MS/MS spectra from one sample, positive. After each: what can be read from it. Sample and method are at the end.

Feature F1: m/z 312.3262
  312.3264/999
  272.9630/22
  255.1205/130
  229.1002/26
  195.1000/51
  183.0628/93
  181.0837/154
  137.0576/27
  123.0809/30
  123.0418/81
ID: Unassigned. Eluted at 534 s.

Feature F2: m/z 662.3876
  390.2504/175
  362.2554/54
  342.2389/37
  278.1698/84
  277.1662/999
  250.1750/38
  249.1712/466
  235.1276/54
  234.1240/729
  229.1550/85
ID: No annotation. Eluted at 232 s.

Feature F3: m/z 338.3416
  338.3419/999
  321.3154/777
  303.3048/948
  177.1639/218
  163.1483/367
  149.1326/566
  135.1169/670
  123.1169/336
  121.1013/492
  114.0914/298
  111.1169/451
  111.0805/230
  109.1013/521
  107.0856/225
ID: Ion formula C22H44NO+; adduct and structure open. May be an in-source fragment. Estimated probability 1.00. Eluted at 534 s.
Assigned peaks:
  338.3419 = C22H44NO+ precursor
  321.3154 = C22H41O+
  303.3048 = C22H39+
  177.1639 = C13H21+
  163.1483 = C12H19+
  149.1326 = C11H17+
  135.1169 = C10H15+
  123.1169 = C9H15+
  121.1013 = C9H13+
  114.0914 = C6H12NO+
  111.1169 = C8H15+
  111.0805 = C7H11O+
  109.1013 = C8H13+
  107.0856 = C8H11+

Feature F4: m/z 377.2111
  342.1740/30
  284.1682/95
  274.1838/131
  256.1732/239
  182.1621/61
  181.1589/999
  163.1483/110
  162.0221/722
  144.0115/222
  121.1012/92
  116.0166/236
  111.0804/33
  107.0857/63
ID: Likely formula C17H32N2O5S ([M+H]+, ion C17H33N2O5S+). Likely class: Carboxylic acids and derivatives. Estimated probability 0.94. Eluted at 308 s.
Assigned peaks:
  284.1682 = C15H26NO2S+
  274.1838 = C14H28NO2S+
  256.1732 = C14H26NOS+
  181.1589 = C12H21O+
  163.1483 = C12H19+
  162.0221 = C5H8NO3S+
  144.0115 = C5H6NO2S+
  121.1012 = C9H13+
  116.0166 = C4H6NOS+
  107.0857 = C8H11+
Ranked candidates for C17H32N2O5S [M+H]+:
  CCCCCCCCCC(O)CC(=O)NC(CS)C(=O)NCC(=O)O (in silico): 0.10
  something else: 0.90

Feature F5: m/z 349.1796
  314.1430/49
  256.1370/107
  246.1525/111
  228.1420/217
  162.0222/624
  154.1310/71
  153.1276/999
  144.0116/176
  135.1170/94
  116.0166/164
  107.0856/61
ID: Likely formula C15H28N2O5S ([M+H]+, ion C15H29N2O5S+). Likely class: Carboxylic acids and derivatives. Estimated probability 0.78. Eluted at 255 s.
Assigned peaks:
  314.1430 = C15H24NO4S+
  256.1370 = C13H22NO2S+
  246.1525 = C12H24NO2S+
  228.1420 = C12H22NOS+
  162.0222 = C5H8NO3S+
  153.1276 = C10H17O+
  144.0116 = C5H6NO2S+
  135.1170 = C10H15+
  116.0166 = C4H6NOS+
  107.0856 = C8H11+

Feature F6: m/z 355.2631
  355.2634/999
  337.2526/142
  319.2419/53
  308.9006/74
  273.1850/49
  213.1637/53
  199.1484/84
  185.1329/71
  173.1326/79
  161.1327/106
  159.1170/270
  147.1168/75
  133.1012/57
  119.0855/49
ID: Ion formula C24H35O2+; adduct and structure open. Likely class: Steroids and steroid derivatives. Estimated probability 1.00. Eluted at 332 s.
Assigned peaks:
  355.2634 = C24H35O2+ precursor
  337.2526 = C24H33O+
  319.2419 = C24H31+
  273.1850 = C18H25O2+
  213.1637 = C16H21+
  199.1484 = C15H19+
  185.1329 = C14H17+
  173.1326 = C13H17+
  161.1327 = C12H17+
  159.1170 = C12H15+
  147.1168 = C11H15+
  133.1012 = C10H13+
  119.0855 = C9H11+

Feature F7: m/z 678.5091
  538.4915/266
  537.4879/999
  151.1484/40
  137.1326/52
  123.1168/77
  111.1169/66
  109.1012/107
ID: phosphatidylethanolamine; PE 31:0; C36H72NO8P; [M+H]+. Only the total of carbons and double bonds is known. Eluted at 492 s.
Assigned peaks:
  537.4879 = C34H65O4+
  151.1484 = C11H19+
  137.1326 = C10H17+
  123.1168 = C9H15+
  111.1169 = C8H15+
  109.1012 = C8H13+

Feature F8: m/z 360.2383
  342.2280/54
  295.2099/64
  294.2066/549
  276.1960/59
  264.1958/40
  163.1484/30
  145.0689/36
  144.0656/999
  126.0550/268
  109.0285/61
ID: Ion formula C18H34NO6+; adduct and structure open. Estimated probability 1.00. Eluted at 273 s.
Assigned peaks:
  342.2280 = C18H32NO5+
  294.2066 = C17H28NO3+
  276.1960 = C17H26NO2+
  144.0656 = C6H10NO3+
  126.0550 = C6H8NO2+
  109.0285 = C6H5O2+

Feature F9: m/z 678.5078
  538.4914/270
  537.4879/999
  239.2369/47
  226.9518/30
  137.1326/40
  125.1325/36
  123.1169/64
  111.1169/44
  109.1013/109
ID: Fragments are those of a phosphatidylethanolamine. Mass fits PE 31:0, C36H72NO8P, as [M+H]+. Eluted at 645 s.
Assigned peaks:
  537.4879 = C34H65O4+
  239.2369 = C16H31O+
  123.1169 = C9H15+
  111.1169 = C8H15+
  109.1013 = C8H13+

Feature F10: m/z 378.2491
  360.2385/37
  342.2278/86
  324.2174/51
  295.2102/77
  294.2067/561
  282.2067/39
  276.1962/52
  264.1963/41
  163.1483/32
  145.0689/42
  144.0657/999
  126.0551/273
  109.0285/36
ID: Likely formula C18H35NO7 ([M+H]+, ion C18H36NO7+). Estimated probability 0.98. Eluted at 291 s.
Assigned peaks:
  342.2278 = C18H32NO5+
  324.2174 = C18H30NO4+
  294.2067 = C17H28NO3+
  276.1962 = C17H26NO2+
  264.1963 = C16H26NO2+
  144.0657 = C6H10NO3+
  126.0551 = C6H8NO2+
Ranked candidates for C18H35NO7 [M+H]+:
  CCCCCCCCCC(O)CC(=O)NC1C(O)OC(CO)C(O)C1O (in silico): 0.15
  CCCCCCCCCC(O)CC(=O)NC(C=O)C(O)C(O)C(O)CO: 0.09
  CCCCCCCCCCC(O)C(=O)NC1C(O)OC(CO)C(O)C1O (in silico): 0.03
  something else: 0.73

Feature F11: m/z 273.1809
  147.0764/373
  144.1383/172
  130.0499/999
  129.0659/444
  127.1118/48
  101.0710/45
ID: [M+H]+ of C13H24N2O4; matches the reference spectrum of CCCCCCCC(=O)NC(CCC(N)=O)C(=O)O. Eluted at 234 s.
Assigned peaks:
  147.0764 = C5H11N2O3+ from *NC(CCC(N)=O)C(=O)O
  144.1383 = C8H18NO+ from *NC(=O)CCCCCCC
  130.0499 = C5H8NO3+ from *C(CCC(N)=O)C(=O)O
  129.0659 = C5H9N2O2+
  127.1118 = C8H15O+ from *C(=O)CCCCCCC
  101.0710 = C4H9N2O+

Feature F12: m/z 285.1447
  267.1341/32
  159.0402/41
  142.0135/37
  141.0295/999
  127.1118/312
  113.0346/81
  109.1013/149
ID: Ion formula C13H21N2O5+; adduct and structure open. Estimated probability 0.99. Eluted at 266 s.
Assigned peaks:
  159.0402 = C5H7N2O4+
  141.0295 = C5H5N2O3+
  127.1118 = C8H15O+
  113.0346 = C4H5N2O2+
  109.1013 = C8H13+

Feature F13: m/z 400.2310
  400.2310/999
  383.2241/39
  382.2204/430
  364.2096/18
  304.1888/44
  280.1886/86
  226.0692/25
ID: Likely formula C18H35NO7 ([M+Na]+, ion C18H35NNaO7+). Estimated probability 0.97. Eluted at 297 s.
Assigned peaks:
  400.2310 = C18H35NNaO7+ precursor
  382.2204 = C18H33NNaO6+
  280.1886 = C14H27NNaO3+
  226.0692 = C8H13NNaO5+
Ranked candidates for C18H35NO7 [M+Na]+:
  CCCCCCCCCC(O)CC(=O)NC(C=O)C(O)C(O)C(O)CO: 0.14
  CCCCCCCCCC(O)CC(=O)NC1C(O)OC(CO)C(O)C1O (in silico): 0.05
  something else: 0.81

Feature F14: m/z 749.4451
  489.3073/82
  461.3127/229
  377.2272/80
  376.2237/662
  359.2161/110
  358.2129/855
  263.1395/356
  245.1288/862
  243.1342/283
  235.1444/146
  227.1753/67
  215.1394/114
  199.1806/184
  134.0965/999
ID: Likely formula C37H60N6O10 ([M+H]+, ion C37H61N6O10+). Likely class: Carboxylic acids and derivatives. Estimated probability 0.91. Eluted at 259 s.
Assigned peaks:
  376.2237 = C20H30N3O4+
  358.2129 = C20H28N3O3+
  263.1395 = C14H19N2O3+
  245.1288 = C14H17N2O2+
  243.1342 = C11H19N2O4+
  235.1444 = C13H19N2O2+
  227.1753 = C12H23N2O2+
  215.1394 = C10H19N2O3+
  199.1806 = C11H23N2O+
  134.0965 = C9H12N+

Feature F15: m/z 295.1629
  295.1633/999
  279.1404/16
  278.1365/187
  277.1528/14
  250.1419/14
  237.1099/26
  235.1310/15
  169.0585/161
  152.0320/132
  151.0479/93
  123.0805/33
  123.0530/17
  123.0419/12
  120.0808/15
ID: Likely formula C13H24N2O4 ([M+Na]+, ion C13H24N2NaO4+). Likely class: Carboxylic acids and derivatives. Estimated probability 0.96. Eluted at 235 s.
Assigned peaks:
  295.1633 = C13H24N2NaO4+ precursor
  278.1365 = C13H21NNaO4+
  277.1528 = C13H22N2NaO3+
  250.1419 = C12H21NNaO3+
  237.1099 = C11H18NaO4+
  235.1310 = C12H20NaO3+
  169.0585 = C5H10N2NaO3+
  152.0320 = C5H7NNaO3+
  151.0479 = C5H8N2NaO2+
  123.0805 = C8H11O+
  123.0530 = C4H8N2NaO+
  123.0419 = C5H8NaO2+
Ranked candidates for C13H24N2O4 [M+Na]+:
  N-octanoylglutamine, CCCCCCCC(=O)NC(CCC(N)=O)C(=O)O: 0.21
  something else: 0.79

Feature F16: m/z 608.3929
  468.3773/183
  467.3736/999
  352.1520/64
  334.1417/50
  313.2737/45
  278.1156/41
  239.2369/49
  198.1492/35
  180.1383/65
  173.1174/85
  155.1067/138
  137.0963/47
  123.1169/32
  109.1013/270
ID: Ion formula C30H59NO9P+; adduct and structure open. Likely class: Glycerophospholipids. Estimated probability 1.00. Eluted at 475 s.
Assigned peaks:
  467.3736 = C28H51O5+
  352.1520 = C14H27NO7P+
  334.1417 = C14H25NO6P+
  313.2737 = C19H37O3+
  278.1156 = C11H21NO5P+
  239.2369 = C16H31O+
  180.1383 = C11H18NO+
  173.1174 = C9H17O3+
  155.1067 = C9H15O2+
  137.0963 = C9H13O+
  109.1013 = C8H13+

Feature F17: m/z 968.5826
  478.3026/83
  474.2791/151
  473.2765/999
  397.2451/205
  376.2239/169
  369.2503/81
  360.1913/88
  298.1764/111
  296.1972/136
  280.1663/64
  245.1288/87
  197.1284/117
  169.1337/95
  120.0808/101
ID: Ion formula C49H78N9O11+; adduct and structure open. Likely class: Polypeptides. Estimated probability 0.93. Eluted at 261 s.
Assigned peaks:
  360.1913 = C19H26N3O4+
  298.1764 = C14H24N3O4+
  296.1972 = C15H26N3O3+
  280.1663 = C14H22N3O3+
  245.1288 = C14H17N2O2+
  197.1284 = C10H17N2O2+
  169.1337 = C9H17N2O+

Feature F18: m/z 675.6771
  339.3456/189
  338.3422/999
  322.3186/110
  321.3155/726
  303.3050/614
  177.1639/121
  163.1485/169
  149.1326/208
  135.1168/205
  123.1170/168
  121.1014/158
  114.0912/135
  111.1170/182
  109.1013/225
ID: Ion formula C44H87N2O2+; adduct and structure open. Estimated probability 0.90. Eluted at 535 s.
Assigned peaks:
  338.3422 = C22H44NO+
  321.3155 = C22H41O+
  303.3050 = C22H39+
  177.1639 = C13H21+
  163.1485 = C12H19+
  149.1326 = C11H17+
  135.1168 = C10H15+
  123.1170 = C9H15+
  121.1014 = C9H13+
  114.0912 = C6H12NO+
  111.1170 = C8H15+
  109.1013 = C8H13+

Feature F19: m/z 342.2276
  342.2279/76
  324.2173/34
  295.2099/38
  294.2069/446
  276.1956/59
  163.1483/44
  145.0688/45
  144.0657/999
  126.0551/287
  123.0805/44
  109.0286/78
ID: Ion formula C18H32NO5+; adduct and structure open. Estimated probability 0.97. Eluted at 298 s.
Assigned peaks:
  342.2279 = C18H32NO5+ precursor
  294.2069 = C17H28NO3+
  276.1956 = C17H26NO2+
  163.1483 = C12H19+
  144.0657 = C6H10NO3+
  126.0551 = C6H8NO2+
  123.0805 = C8H11O+
  109.0286 = C6H5O2+

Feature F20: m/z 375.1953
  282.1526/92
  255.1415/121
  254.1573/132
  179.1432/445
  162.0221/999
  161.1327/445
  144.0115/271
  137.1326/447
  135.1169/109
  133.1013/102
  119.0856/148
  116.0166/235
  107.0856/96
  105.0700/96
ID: Likely formula C17H30N2O5S ([M+H]+, ion C17H31N2O5S+). Likely class: Carboxylic acids and derivatives. Estimated probability 0.98. Eluted at 289 s.
Assigned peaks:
  282.1526 = C15H24NO2S+
  255.1415 = C14H23O2S+
  254.1573 = C14H24NOS+
  179.1432 = C12H19O+
  162.0221 = C5H8NO3S+
  161.1327 = C12H17+
  144.0115 = C5H6NO2S+
  137.1326 = C10H17+
  135.1169 = C10H15+
  133.1013 = C10H13+
  119.0856 = C9H11+
  116.0166 = C4H6NOS+
  107.0856 = C8H11+
  105.0700 = C8H9+

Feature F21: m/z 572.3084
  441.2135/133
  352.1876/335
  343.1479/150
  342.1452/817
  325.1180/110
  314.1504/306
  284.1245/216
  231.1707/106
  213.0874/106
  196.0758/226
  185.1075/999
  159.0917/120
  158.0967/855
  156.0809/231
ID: Likely formula C29H41N5O7 ([M+H]+, ion C29H42N5O7+). Estimated probability 0.95. Eluted at 235 s.
Assigned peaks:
  441.2135 = C23H29N4O5+
  352.1876 = C17H26N3O5+
  342.1452 = C18H20N3O4+
  325.1180 = C18H17N2O4+
  314.1504 = C17H20N3O3+
  284.1245 = C12H18N3O5+
  231.1707 = C11H23N2O3+
  213.0874 = C9H13N2O4+
  196.0758 = C13H10NO+
  185.1075 = C12H13N2+
  159.0917 = C10H11N2+
  158.0967 = C11H12N+
  156.0809 = C11H10N+

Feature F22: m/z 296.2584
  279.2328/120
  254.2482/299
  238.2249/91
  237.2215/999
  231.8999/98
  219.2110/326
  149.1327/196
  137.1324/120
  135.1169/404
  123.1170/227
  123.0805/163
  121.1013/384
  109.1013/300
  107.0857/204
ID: Ion formula C18H34NO2+; adduct and structure open. Estimated probability 0.98. Eluted at 458 s.
Assigned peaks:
  279.2328 = C18H31O2+
  254.2482 = C16H32NO+
  237.2215 = C16H29O+
  219.2110 = C16H27+
  149.1327 = C11H17+
  137.1324 = C10H17+
  135.1169 = C10H15+
  123.1170 = C9H15+
  123.0805 = C8H11O+
  121.1013 = C9H13+
  109.1013 = C8H13+
  107.0857 = C8H11+

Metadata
Organism or sample type: Pseudomonas sp. GM50
Instrument: Q Exactive
Preparation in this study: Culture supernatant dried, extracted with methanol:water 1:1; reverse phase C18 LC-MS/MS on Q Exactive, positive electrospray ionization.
Medium: R2A
Method: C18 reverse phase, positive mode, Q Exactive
Extract: methanol-water (1:1)
Strain: Pseudomonas sp. GM50
Material: culture supernatant
Title: Populus trees 153 microbial isolates
